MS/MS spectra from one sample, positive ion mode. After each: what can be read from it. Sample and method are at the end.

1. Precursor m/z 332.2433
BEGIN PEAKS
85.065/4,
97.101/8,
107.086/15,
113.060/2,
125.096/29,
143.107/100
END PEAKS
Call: The ion is C17H34NO5+. Estimated probability 0.98. Retention time: 8.8 min.
Peaks: 85.065 = C5H9O+; 97.101 = C7H13+; 107.086 = C8H11+; 125.096 = C8H13O+; 143.107 = C8H15O2+ loss of C9H19NO3

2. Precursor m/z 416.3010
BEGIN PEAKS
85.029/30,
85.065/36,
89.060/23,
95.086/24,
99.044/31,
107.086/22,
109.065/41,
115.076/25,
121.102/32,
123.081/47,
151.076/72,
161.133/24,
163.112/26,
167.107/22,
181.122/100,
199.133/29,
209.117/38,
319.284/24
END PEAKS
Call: Likely formula C22H38O6 ([M+NH4]+, ion C22H42NO6+). Estimated probability 0.93. Retention time: 8.5 min.
Peaks: 85.029 = C4H5O2+; 85.065 = C5H9O+; 95.086 = C7H11+; 99.044 = C5H7O2+; 107.086 = C8H11+; 109.065 = C7H9O+; 115.076 = C6H11O2+; 123.081 = C8H11O+; 151.076 = C9H11O2+; 161.133 = C12H17+; 163.112 = C11H15O+; 167.107 = C10H15O2+; 181.122 = C11H17O2+; 199.133 = C11H19O3+; 209.117 = C12H17O3+

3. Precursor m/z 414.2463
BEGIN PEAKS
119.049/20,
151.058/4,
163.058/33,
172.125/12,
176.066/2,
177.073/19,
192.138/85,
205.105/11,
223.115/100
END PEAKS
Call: Formula only (level 4): C25H35NO2S, [M+H]+. Retention time: 8.0 min.
Peaks: 119.049 = C8H7O+; 151.058 = C9H11S+; 163.058 = C10H11S+; 172.125 = C13H16+•; 177.073 = C11H13S+; 192.138 = C12H18NO+; 205.105 = C13H17S+; 223.115 = C13H19OS+ loss of C12H17NO

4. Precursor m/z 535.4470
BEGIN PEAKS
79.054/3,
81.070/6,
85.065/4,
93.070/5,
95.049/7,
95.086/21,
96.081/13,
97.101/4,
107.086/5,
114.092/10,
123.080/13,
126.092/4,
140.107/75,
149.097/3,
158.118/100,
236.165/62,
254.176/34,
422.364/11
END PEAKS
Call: The ion is C32H59N2O4+. Estimated probability 0.96. Retention time: 11.4 min.
Peaks: 81.070 = C6H9+; 93.070 = C7H9+; 95.049 = C6H7O+; 95.086 = C7H11+; 96.081 = C6H10N+; 97.101 = C7H13+; 107.086 = C8H11+; 114.092 = C6H12NO+; 123.080 = C8H11O+; 126.092 = C7H12NO+; 140.107 = C8H14NO+; 158.118 = C8H16NO2+; 236.165 = C14H22NO2+; 254.176 = C14H24NO3+; 422.364 = C26H48NO3+ loss of C6H11NO

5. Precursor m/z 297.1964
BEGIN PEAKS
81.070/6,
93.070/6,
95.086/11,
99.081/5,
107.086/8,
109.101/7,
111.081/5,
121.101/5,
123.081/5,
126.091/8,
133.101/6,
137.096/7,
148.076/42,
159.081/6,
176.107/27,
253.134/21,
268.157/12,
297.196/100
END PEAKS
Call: Likely formula C19H24N2O ([M+H]+, ion C19H25N2O+). Estimated probability 0.96. Retention time: 10.0 min.
Peaks: 81.070 = C6H9+; 93.070 = C7H9+; 95.086 = C7H11+; 99.081 = C6H11O+ loss of C13H14N2; 107.086 = C8H11+ loss of C11H14N2O; 109.101 = C8H13+ loss of C11H12N2O; 111.081 = C7H11O+ loss of C12H14N2; 123.081 = C8H11O+ loss of C11H14N2; 126.091 = C7H12NO+ loss of C12H13N; 133.101 = C10H13+ loss of C9H12N2O; 137.096 = C9H13O+ loss of C10H12N2; 148.076 = C9H10NO+ loss of C10H15N; 159.081 = C11H11O+ loss of C8H14N2; 176.107 = C11H14NO+ loss of C8H11N; 253.134 = C16H17N2O+ loss of C3H8; 268.157 = C17H20N2O+•; 297.196 = precursor

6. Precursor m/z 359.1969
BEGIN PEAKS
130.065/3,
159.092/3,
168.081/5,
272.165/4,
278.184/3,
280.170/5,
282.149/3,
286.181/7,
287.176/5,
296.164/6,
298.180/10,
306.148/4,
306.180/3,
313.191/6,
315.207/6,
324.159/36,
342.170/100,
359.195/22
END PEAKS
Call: Likely formula C20H26N2O4 ([M+H]+, ion C20H27N2O4+). Estimated probability 0.88. Retention time: 6.5 min.
Structure candidates for C20H26N2O4 [M+H]+, most likely first: O=C(O)CCCCCCCC1NC(C(=O)O)Cc2c1[nH]c1ccccc21 (in silico): 0.17; other: 0.83
Peaks: 168.081 = C12H10N+ loss of C8H17NO4; 272.165 = C17H22NO2+ loss of C3H5NO2; 280.170 = C19H22NO+ loss of CH5NO3; 286.181 = C18H24NO2+ loss of C2H3NO2; 287.176 = C17H23N2O2+ loss of C3H4O2; 296.164 = C19H22NO2+ loss of CH5NO2; 298.180 = C19H24NO2+ loss of CH3NO2; 306.148 = C20H20NO2+ loss of 2 H2O + NH3; 313.191 = C19H25N2O2+ loss of CH2O2; 315.207 = C19H27N2O2+ loss of CO2; 324.159 = C20H22NO3+ loss of H2O + NH3; 342.170 = C20H24NO4+ loss of NH3; 359.195 = precursor

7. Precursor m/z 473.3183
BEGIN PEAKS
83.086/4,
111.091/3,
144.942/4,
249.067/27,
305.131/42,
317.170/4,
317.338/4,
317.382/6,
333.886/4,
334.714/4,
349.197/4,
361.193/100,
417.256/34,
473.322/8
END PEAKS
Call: Likely formula C29H45O3P ([M+H]+, ion C29H46O3P+). Estimated probability 0.91. Retention time: 12.0 min.
Structure candidates for C29H45O3P [M+H]+, most likely first: CC(C)(C)c1ccc(OP(C)(=O)Oc2ccc(C(C)(C)C)cc2C(C)(C)C)c(C(C)(C)C)c1: 0.25; bis(2,4-ditert-butylphenyl) methyl phosphite, COP(Oc1ccc(C(C)(C)C)cc1C(C)(C)C)Oc1ccc(C(C)(C)C)cc1C(C)(C)C: 0.14; Cc1cc(C(C)(C)C)c(OP(O)Oc2ccc(C(C)(C)C)cc2C(C)(C)C)c(C(C)(C)C)c1: 0.11; other: 0.50
Peaks: 83.086 = C6H11+; 249.067 = C13H14O3P+; 305.131 = C17H22O3P+ loss of C12H24; 361.193 = C21H30O3P+ loss of C8H16; 417.256 = C25H38O3P+ loss of C4H8; 473.322 = precursor

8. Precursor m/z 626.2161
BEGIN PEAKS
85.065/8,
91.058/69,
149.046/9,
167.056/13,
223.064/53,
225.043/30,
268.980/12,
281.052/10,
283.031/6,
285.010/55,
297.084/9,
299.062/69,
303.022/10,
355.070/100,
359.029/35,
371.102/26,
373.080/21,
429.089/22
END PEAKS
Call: Unknown. Retention time: 11.4 min.

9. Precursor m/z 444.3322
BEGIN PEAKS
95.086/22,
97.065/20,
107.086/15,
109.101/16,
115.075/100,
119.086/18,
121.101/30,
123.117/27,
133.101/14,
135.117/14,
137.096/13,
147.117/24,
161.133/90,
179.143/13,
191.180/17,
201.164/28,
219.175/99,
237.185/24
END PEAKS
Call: Likely formula C24H42O6 ([M+NH4]+, ion C24H46NO6+). Estimated probability 0.97. Retention time: 8.8 min.
Peaks: 95.086 = C7H11+; 97.065 = C6H9O+; 107.086 = C8H11+; 109.101 = C8H13+; 115.075 = C6H11O2+; 119.086 = C9H11+; 123.117 = C9H15+; 133.101 = C10H13+; 135.117 = C10H15+; 137.096 = C9H13O+; 147.117 = C11H15+; 161.133 = C12H17+; 179.143 = C12H19O+; 191.180 = C14H23+; 201.164 = C15H21+; 219.175 = C15H23O+; 237.185 = C15H25O2+

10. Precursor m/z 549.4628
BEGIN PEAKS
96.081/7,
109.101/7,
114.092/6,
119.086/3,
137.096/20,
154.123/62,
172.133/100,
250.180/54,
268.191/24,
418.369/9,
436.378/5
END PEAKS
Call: Tentative composition C33H61N2O4+. This ion alone may not settle the call. Estimated probability 0.82. Retention time: 11.5 min.
Peaks: 96.081 = C6H10N+; 109.101 = C8H13+; 114.092 = C6H12NO+; 137.096 = C9H13O+; 154.123 = C9H16NO+; 172.133 = C9H18NO2+; 250.180 = C15H24NO2+; 268.191 = C15H26NO3+; 418.369 = C27H48NO2+ loss of C6H13NO2; 436.378 = C27H50NO3+ loss of C6H11NO

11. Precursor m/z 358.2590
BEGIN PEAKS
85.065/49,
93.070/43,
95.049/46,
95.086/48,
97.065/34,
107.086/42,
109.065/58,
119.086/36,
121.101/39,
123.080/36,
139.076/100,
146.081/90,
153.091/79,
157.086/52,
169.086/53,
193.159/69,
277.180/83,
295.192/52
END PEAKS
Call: The ion is C19H36NO5+. Estimated probability 0.99. Retention time: 9.0 min.
Peaks: 85.065 = C5H9O+; 93.070 = C7H9+; 95.049 = C6H7O+; 95.086 = C7H11+; 97.065 = C6H9O+; 107.086 = C8H11+; 109.065 = C7H9O+; 119.086 = C9H11+; 123.080 = C8H11O+; 139.076 = C8H11O2+; 153.091 = C9H13O2+; 157.086 = C8H13O3+; 169.086 = C9H13O3+ loss of C10H23NO2; 193.159 = C13H21O+ loss of C6H15NO4; 277.180 = C17H25O3+ loss of C2H11NO2

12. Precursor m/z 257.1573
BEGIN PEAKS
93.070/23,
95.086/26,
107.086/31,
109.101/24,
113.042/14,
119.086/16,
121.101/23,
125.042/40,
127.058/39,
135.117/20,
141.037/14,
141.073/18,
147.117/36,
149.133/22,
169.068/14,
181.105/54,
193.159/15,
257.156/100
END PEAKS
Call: The ion is C14H25O2S+. Estimated probability 0.97. Retention time: 8.1 min.
Peaks: 93.070 = C7H9+ loss of C7H16O2S; 95.086 = C7H11+ loss of C7H14O2S; 107.086 = C8H11+ loss of C6H14O2S; 109.101 = C8H13+ loss of C6H12O2S; 113.042 = C6H9S+ loss of C8H16O2; 119.086 = C9H11+ loss of C5H14O2S; 125.042 = C7H9S+ loss of C7H16O2; 127.058 = C7H11S+ loss of C7H14O2; 135.117 = C10H15+ loss of C4H10O2S; 141.037 = C7H9OS+ loss of C7H16O; 141.073 = C8H13S+ loss of C6H12O2; 147.117 = C11H15+ loss of C3H10O2S; 149.133 = C11H17+ loss of C3H8O2S; 169.068 = C9H13OS+ loss of C5H12O; 181.105 = C11H17S+ loss of C3H8O2; 193.159 = C13H21O+ loss of CH4OS; 257.156 = precursor

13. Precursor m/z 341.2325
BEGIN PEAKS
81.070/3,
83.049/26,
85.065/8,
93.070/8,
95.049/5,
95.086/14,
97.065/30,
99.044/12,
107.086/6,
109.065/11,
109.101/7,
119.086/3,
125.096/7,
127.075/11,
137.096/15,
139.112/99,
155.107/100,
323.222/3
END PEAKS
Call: The ion is C19H33O5+. Estimated probability 0.91. Retention time: 9.0 min.
Peaks: 83.049 = C5H7O+; 85.065 = C5H9O+; 93.070 = C7H9+; 95.049 = C6H7O+; 95.086 = C7H11+; 97.065 = C6H9O+; 99.044 = C5H7O2+; 107.086 = C8H11+; 109.065 = C7H9O+; 109.101 = C8H13+; 125.096 = C8H13O+; 127.075 = C7H11O2+; 137.096 = C9H13O+; 139.112 = C9H15O+; 155.107 = C9H15O2+ loss of C10H18O3

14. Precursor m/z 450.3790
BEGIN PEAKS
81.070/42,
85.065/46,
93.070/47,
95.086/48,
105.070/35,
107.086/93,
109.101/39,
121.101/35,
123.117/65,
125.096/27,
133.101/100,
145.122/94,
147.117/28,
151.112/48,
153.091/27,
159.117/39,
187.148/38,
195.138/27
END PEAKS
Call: The ion is C24H52NO6+. This ion alone may not settle the call. Estimated probability 0.97. Retention time: 10.9 min.
Peaks: 81.070 = C6H9+; 85.065 = C5H9O+; 93.070 = C7H9+; 95.086 = C7H11+; 105.070 = C8H9+; 107.086 = C8H11+; 109.101 = C8H13+; 123.117 = C9H15+; 125.096 = C8H13O+; 133.101 = C10H13+; 145.122 = C8H17O2+; 147.117 = C11H15+; 151.112 = C10H15O+; 153.091 = C9H13O2+; 159.117 = C12H15+; 187.148 = C14H19+; 195.138 = C12H19O2+

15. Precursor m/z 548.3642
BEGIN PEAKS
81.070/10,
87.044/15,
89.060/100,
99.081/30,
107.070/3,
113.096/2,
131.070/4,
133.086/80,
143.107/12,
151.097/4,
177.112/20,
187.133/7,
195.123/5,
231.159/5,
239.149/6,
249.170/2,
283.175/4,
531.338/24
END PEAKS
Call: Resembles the [M+NH4]+ spectrum of undecaethylene glycol (OCCOCCOCCOCCOCCOCCOCCOCCOCCOCCOCCO, m/z 520.3328); the precursor differs by +C2H4. So [M+NH4]+ of C24H50O12. The formula is firmer than the structure. Retention time: 5.3 min.
Peaks: 87.044 = C4H7O2+; 89.060 = C4H9O2+; 131.070 = C6H11O3+; 133.086 = C6H13O3+; 177.112 = C8H17O4+; 249.170 = C12H25O5+; 531.338 = C24H51O12+ loss of NH3

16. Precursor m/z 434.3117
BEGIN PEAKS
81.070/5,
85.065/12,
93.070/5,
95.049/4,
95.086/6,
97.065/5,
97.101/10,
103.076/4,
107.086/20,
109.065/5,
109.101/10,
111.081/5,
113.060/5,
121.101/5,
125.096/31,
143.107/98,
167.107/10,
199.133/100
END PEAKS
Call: Likely formula C22H40O7 ([M+NH4]+, ion C22H44NO7+). Estimated probability 0.90. Retention time: 9.9 min.
Peaks: 81.070 = C6H9+; 85.065 = C5H9O+; 93.070 = C7H9+; 95.049 = C6H7O+; 95.086 = C7H11+; 97.065 = C6H9O+; 97.101 = C7H13+; 103.076 = C5H11O2+; 107.086 = C8H11+; 109.065 = C7H9O+; 109.101 = C8H13+; 111.081 = C7H11O+; 113.060 = C6H9O2+; 125.096 = C8H13O+; 143.107 = C8H15O2+; 167.107 = C10H15O2+; 199.133 = C11H19O3+

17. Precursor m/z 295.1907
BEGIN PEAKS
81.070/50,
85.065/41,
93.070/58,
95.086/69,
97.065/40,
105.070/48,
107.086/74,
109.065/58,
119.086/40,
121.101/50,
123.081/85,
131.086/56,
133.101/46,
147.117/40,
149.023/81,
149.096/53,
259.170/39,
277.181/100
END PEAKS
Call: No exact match. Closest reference: 8-[3-oxo-2-[(E)-pent-2-enyl]cyclopenten-1-yl]octanoic acid, CCC=CCC1=C(CCCCCCCC(=O)O)CCC1=O ([M+H]+ 293.2111), shifted by +1.9793 (+O -CH2). So [M+H]+ of C17H26O4. The scaffold is a hypothesis. Retention time: 9.3 min.
Peaks: 81.070 = C6H9+; 93.070 = C7H9+; 95.086 = C7H11+; 97.065 = C6H9O+ loss of C11H18O3; 105.070 = C8H9+ loss of C9H18O4; 107.086 = C8H11+ loss of C9H16O4; 109.065 = C7H9O+ loss of C10H18O3; 119.086 = C9H11+ loss of C8H16O4; 123.081 = C8H11O+ loss of C9H16O3; 131.086 = C10H11+ loss of C7H16O4; 133.101 = C10H13+ loss of C7H14O4; 147.117 = C11H15+ loss of C6H12O4; 149.096 = C10H13O+ loss of C7H14O3; 259.170 = C17H23O2+ loss of 2 H2O; 277.181 = C17H25O3+ loss of H2O

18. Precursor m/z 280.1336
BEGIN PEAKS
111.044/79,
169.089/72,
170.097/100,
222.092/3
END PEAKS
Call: The ion is C18H18NO2+. Estimated probability 0.99. Retention time: 8.6 min.
Peaks: 111.044 = C6H7O2+ loss of C12H11N; 169.089 = C12H11N+•; 170.097 = C12H12N+ loss of C6H6O2

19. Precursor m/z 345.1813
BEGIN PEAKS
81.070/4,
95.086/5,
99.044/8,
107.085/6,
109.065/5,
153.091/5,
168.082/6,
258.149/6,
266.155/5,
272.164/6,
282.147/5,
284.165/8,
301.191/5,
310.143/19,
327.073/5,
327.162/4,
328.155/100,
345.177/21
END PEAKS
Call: The ion is C19H25N2O4+. Estimated probability 0.98. Retention time: 6.0 min.
Peaks: 81.070 = C6H9+; 95.086 = C7H11+; 99.044 = C5H7O2+; 107.085 = C8H11+; 109.065 = C7H9O+; 153.091 = C9H13O2+ loss of C10H12N2O2; 168.082 = C12H10N+ loss of C7H15NO4; 258.149 = C16H20NO2+ loss of C3H5NO2; 272.164 = C17H22NO2+ loss of C2H3NO2; 284.165 = C18H22NO2+ loss of CH3NO2; 301.191 = C18H25N2O2+ loss of CO2; 310.143 = C19H20NO3+ loss of H2O + NH3; 328.155 = C19H22NO4+ loss of NH3

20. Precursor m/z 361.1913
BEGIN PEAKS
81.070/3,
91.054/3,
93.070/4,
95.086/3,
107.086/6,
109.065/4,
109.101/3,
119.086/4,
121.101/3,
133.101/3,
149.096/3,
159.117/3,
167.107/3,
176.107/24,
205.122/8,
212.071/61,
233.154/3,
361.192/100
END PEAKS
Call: Likely formula C23H24N2O2 ([M+H]+, ion C23H25N2O2+). Estimated probability 0.95. Retention time: 10.3 min.
Peaks: 81.070 = C6H9+; 91.054 = C7H7+; 93.070 = C7H9+; 95.086 = C7H11+; 107.086 = C8H11+; 109.065 = C7H9O+; 109.101 = C8H13+; 119.086 = C9H11+; 133.101 = C10H13+; 149.096 = C10H13O+; 159.117 = C12H15+; 167.107 = C10H15O2+ loss of C13H10N2; 176.107 = C11H14NO+ loss of C12H11NO; 205.122 = C13H17O2+ loss of C10H8N2; 212.071 = C13H10NO2+ loss of C10H15N; 233.154 = C15H21O2+ loss of C8H4N2; 361.192 = precursor

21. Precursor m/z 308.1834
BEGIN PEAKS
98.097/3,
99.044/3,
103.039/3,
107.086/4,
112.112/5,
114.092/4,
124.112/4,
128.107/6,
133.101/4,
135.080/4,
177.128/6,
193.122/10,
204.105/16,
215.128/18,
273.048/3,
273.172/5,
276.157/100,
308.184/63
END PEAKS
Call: The ion is C15H27NNaO4+. This ion alone may not settle the call. Estimated probability 0.96. Retention time: 7.2 min.
Peaks: 112.112 = C7H14N+ loss of C8H13NaO4; 114.092 = C6H12NO+ loss of C9H15NaO3; 124.112 = C8H14N+ loss of C7H13NaO4; 128.107 = C7H14NO+ loss of C8H13NaO3; 177.128 = C12H17O+ loss of C3H10NNaO3; 193.122 = C12H17O2+ loss of C3H10NNaO2; 215.128 = C11H19O4+ loss of C4H8NNa; 276.157 = C14H23NNaO3+ loss of CH4O; 308.184 = precursor

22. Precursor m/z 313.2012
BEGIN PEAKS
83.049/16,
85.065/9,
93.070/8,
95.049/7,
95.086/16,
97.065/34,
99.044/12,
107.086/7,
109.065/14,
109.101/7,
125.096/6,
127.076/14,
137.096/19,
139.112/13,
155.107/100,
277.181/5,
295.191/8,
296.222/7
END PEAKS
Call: The ion is C17H29O5+. Estimated probability 0.99. Retention time: 6.5 min.
Peaks: 83.049 = C5H7O+; 85.065 = C5H9O+; 93.070 = C7H9+; 95.049 = C6H7O+; 95.086 = C7H11+; 97.065 = C6H9O+; 99.044 = C5H7O2+; 107.086 = C8H11+; 109.065 = C7H9O+; 109.101 = C8H13+; 125.096 = C8H13O+ loss of C9H16O4; 127.076 = C7H11O2+ loss of C10H18O3; 137.096 = C9H13O+ loss of C8H16O4; 139.112 = C9H15O+ loss of C8H14O4; 155.107 = C9H15O2+ loss of C8H14O3; 277.181 = C17H25O3+ loss of 2 H2O; 295.191 = C17H27O4+ loss of H2O

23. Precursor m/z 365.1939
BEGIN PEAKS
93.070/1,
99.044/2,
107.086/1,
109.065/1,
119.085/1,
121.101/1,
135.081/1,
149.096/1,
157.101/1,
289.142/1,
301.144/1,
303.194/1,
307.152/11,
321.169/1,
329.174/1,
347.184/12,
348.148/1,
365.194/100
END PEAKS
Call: Likely formula C18H30O6 ([M+Na]+, ion C18H30NaO6+). Estimated probability 0.94. Retention time: 5.5 min.
Structure candidates for C18H30O6 [M+Na]+, most likely first: 2,3-Dinor-TXB2 (LMFA03030003), CCCCCC(O)C=CC1OC(O)CC(O)C1CC=CCC(=O)O: 0.06; 2,3-Dinor-6-keto-prostaglandin F1 a, CCCCCC(O)C=CC1C(O)CC(O)C1CC(=O)CCC(=O)O: 0.05; other: 0.89
Peaks: 93.070 = C7H9+; 99.044 = C5H7O2+; 107.086 = C8H11+; 109.065 = C7H9O+; 119.085 = C9H11+; 135.081 = C9H11O+; 149.096 = C10H13O+; 157.101 = C12H13+; 289.142 = C15H22NaO4+ loss of C3H8O2; 303.194 = C17H28NaO3+ loss of CH2O3; 307.152 = C15H24NaO5+ loss of C3H6O; 321.169 = C16H26NaO5+ loss of C2H4O; 347.184 = C18H28NaO5+ loss of H2O; 365.194 = precursor

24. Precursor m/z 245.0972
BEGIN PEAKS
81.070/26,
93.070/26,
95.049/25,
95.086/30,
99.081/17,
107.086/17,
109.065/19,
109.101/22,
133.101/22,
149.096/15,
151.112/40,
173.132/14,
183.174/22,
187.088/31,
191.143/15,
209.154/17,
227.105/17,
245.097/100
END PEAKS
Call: The ion is C13H18NaOS+. This ion alone may not settle the call. Estimated probability 0.93. Retention time: 8.0 min.
Peaks: 81.070 = C6H9+ loss of C7H9NaOS; 93.070 = C7H9+ loss of C6H9NaOS; 95.049 = C6H7O+ loss of C7H11NaS; 95.086 = C7H11+ loss of C6H7NaOS; 99.081 = C6H11O+ loss of C7H7NaS; 107.086 = C8H11+ loss of C5H7NaOS; 109.065 = C7H9O+ loss of C6H9NaS; 109.101 = C8H13+ loss of C5H5NaOS; 133.101 = C10H13+ loss of C3H5NaOS; 149.096 = C10H13O+ loss of C3H5NaS; 151.112 = C10H15O+ loss of C3H3NaS; 173.132 = C13H17+ loss of HNaOS; 245.097 = precursor

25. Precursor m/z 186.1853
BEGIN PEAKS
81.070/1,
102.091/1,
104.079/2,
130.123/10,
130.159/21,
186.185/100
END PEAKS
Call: Likely formula C11H23NO ([M+H]+, ion C11H24NO+). Class: Carboxylic acids and derivatives. Estimated probability 0.99. Retention time: 9.5 min.
Structure candidates for C11H23NO [M+H]+, most likely first: N,N-dibutylpropanamide, CCCCN(CCCC)C(=O)CC: 0.20; other: 0.80
Peaks: 102.091 = C5H12NO+ loss of C6H12; 130.123 = C7H16NO+ loss of C4H8; 130.159 = C8H20N+ loss of C3H4O; 186.185 = precursor

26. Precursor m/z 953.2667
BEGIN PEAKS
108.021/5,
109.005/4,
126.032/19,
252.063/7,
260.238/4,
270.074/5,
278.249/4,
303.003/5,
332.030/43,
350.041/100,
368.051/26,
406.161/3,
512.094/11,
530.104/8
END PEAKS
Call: No annotation. Retention time: 8.0 min.

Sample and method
Source given for the study: environmental samples
Mass spectrometer: Q Exactive
Study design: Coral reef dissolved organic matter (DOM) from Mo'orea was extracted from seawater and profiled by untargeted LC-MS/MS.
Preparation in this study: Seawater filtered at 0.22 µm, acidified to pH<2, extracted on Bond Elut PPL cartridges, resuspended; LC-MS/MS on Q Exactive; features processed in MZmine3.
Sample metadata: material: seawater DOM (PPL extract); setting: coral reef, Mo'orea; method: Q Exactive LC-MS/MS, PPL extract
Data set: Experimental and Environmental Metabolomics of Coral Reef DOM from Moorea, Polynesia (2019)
